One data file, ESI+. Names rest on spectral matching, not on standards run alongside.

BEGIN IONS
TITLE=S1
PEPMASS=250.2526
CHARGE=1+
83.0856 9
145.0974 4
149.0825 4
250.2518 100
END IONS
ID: Ion formula C17H32N+; adduct and structure open. RT 4.9 min.
Peak assignments: 83.0856 C6H11+ (loss of C11H21N) | 250.2518 precursor

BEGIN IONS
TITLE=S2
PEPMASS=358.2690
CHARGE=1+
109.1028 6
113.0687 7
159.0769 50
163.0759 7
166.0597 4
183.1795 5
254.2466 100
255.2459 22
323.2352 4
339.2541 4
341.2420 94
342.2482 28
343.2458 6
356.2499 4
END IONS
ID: Likely formula C18H35N3O4 ([M+H]+, ion C18H36N3O4+). Likely class: Carboxylic acids and derivatives. RT 4.9 min.
Candidates for C18H35N3O4 [M+H]+, with the chance of each: Citrulline-C12:0, CCCCCCCCCCCC(=O)NC(CCCNC(N)=O)C(=O)O (in silico) (0.10) | none of these (0.90)
Peak assignments: 159.0769 C6H11N2O3+ (loss of C12H25NO) | 163.0759 C10H11O2+ (loss of C8H25N3O2) | 166.0597 C7H8N3O2+ (loss of C11H28O2) | 254.2466 C16H32NO+ (loss of C2H4N2O3) | 341.2420 C18H33N2O4+ (loss of NH3)

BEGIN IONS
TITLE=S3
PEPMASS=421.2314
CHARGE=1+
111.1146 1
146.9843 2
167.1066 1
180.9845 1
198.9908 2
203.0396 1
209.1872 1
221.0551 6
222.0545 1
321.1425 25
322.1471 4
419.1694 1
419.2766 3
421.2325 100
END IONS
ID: Formula C18H39O7P, ion [M+Na]+. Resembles Tri(butoxyethyl)phosphate (CCCCOCCOP(=O)(OCCOCCCC)OCCOCCCC) but not peak for peak; possibly an isomer. Compound class: Organic acids and derivatives / Organic phosphoric acids and derivatives. RT 6.2 min.
Peak assignments: 146.9843 C4H4O4P+ | 221.0551 C6H15NaO5P+ | 321.1425 C12H27NaO6P+ (loss of C6H12O) | 421.2325 precursor

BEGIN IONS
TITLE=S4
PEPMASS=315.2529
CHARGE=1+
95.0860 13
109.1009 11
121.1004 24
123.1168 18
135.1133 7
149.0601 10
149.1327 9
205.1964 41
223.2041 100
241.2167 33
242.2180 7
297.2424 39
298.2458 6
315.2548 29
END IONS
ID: Ion formula C18H35O4+; adduct and structure open. RT 6.4 min.
Peak assignments: 95.0860 C7H11+ | 109.1009 C8H13+ | 121.1004 C9H13+ (loss of C9H22O4) | 123.1168 C9H15+ (loss of C9H20O4) | 149.1327 C11H17+ (loss of C7H18O4) | 205.1964 C15H25+ (loss of C3H10O4) | 223.2041 C15H27O+ (loss of C3H8O3) | 241.2167 C15H29O2+ (loss of C3H6O2) | 297.2424 C18H33O3+ (loss of H2O) | 315.2548 precursor

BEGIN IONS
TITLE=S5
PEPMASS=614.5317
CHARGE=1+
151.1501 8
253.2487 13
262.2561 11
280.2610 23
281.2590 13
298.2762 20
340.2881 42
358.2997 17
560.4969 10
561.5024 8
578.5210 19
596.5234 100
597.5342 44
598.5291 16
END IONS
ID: Ion formula C36H72NO6+; adduct and structure open. RT 8.4 min.
Peak assignments: 298.2762 C18H36NO2+ | 596.5234 C36H70NO5+ (loss of H2O)

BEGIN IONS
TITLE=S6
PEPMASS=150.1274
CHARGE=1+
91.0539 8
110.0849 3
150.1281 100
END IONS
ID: Ion formula C10H16N+; adduct and structure open. RT 9.9 min.
Peak assignments: 91.0539 C7H7+ (loss of C3H9N) | 150.1281 precursor

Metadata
Source: Homo sapiens
Mass spectrometer: maXis
Preparation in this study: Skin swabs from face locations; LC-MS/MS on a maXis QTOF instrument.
Sample: time: day 14, 4 hours after use; treatment: Colgate facial cleanser; material: facial skin swab
Project: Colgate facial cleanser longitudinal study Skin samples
Tags: Facial cleanser, skin, temporal
